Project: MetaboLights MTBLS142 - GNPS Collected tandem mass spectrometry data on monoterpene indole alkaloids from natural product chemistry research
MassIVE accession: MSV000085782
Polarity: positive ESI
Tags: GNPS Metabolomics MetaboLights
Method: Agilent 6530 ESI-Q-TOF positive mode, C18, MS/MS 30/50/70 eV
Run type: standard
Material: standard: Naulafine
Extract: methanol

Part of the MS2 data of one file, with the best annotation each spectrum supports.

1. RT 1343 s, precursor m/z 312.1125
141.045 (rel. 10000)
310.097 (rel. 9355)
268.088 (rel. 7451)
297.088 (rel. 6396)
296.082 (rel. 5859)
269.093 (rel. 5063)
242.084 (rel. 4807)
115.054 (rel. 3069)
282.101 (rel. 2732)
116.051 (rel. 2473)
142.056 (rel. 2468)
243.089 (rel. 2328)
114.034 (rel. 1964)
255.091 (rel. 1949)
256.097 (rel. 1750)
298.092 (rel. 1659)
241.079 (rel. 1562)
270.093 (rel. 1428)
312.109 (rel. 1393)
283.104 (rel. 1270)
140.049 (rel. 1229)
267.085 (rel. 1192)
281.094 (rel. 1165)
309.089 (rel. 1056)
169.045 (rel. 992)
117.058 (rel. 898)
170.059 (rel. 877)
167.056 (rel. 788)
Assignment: [M+H]+, C20H13N3O, O=c1c2cncc3c2c(c2n1CCc1c-2[nH]c2ccccc12)C=C3, Naulafine [level 2]. (Indoles and derivatives).
Fragment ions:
  m/z 115.054 C9H7+
  m/z 116.051 C8H6N+
  m/z 140.049 C10H6N+
  m/z 141.045 C9H5N2+
  m/z 170.059 C11H8NO+
  m/z 255.091 C18H11N2+ (C2H3NO lost)
  m/z 268.088 C18H10N3+ (C2H4O lost)
  m/z 282.101 C19H12N3+ (CH2O lost)
  m/z 296.082 C19H10N3O+ (CH4 lost)

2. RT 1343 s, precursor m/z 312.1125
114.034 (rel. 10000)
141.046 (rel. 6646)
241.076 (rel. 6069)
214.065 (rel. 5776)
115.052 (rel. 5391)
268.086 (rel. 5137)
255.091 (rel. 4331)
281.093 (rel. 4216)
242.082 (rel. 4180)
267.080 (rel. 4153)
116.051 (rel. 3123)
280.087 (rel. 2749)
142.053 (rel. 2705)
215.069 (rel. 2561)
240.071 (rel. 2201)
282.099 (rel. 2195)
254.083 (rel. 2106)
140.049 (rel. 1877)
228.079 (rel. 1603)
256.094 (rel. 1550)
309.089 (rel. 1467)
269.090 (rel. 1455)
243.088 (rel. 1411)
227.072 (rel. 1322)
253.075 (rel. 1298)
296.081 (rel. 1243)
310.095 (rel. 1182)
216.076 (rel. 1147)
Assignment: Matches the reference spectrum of Naulafine. Formula C20H13N3O, ion [M+H]+, structure O=c1c2cncc3c2c(c2n1CCc1c-2[nH]c2ccccc12)C=C3.
Fragment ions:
  m/z 116.051 C8H6N+
  m/z 140.049 C10H6N+
  m/z 141.046 C9H5N2+
  m/z 228.079 C17H10N+ (C3H4N2O lost)
  m/z 241.076 C17H9N2+ (C3H5NO lost)
  m/z 255.091 C18H11N2+ (C2H3NO lost)
  m/z 268.086 C18H10N3+ (C2H4O lost)
  m/z 280.087 C19H10N3+ (CH4O lost)
  m/z 296.081 C19H10N3O+ (CH4 lost)

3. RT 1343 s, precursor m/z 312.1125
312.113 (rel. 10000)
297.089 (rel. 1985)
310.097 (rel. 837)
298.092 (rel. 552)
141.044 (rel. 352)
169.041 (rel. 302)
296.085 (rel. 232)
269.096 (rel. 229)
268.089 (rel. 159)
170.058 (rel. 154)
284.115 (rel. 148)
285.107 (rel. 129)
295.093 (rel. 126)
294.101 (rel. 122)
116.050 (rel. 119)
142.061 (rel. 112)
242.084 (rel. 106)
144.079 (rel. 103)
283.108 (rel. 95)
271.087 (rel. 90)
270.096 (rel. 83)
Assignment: C20H13N3O, seen as [M+H]+. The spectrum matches Naulafine, O=c1c2cncc3c2c(c2n1CCc1c-2[nH]c2ccccc12)C=C3 (MSI level 2).
Fragment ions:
  m/z 116.050 C8H6N+
  m/z 141.044 C9H5N2+
  m/z 170.058 C11H8NO+
  m/z 268.089 C18H10N3+ (C2H4O lost)
  m/z 271.087 C18H11N2O+ (C2H3N lost)
  m/z 294.101 C20H12N3+ (H2O lost)
  m/z 312.113 C20H14N3O+ (precursor)
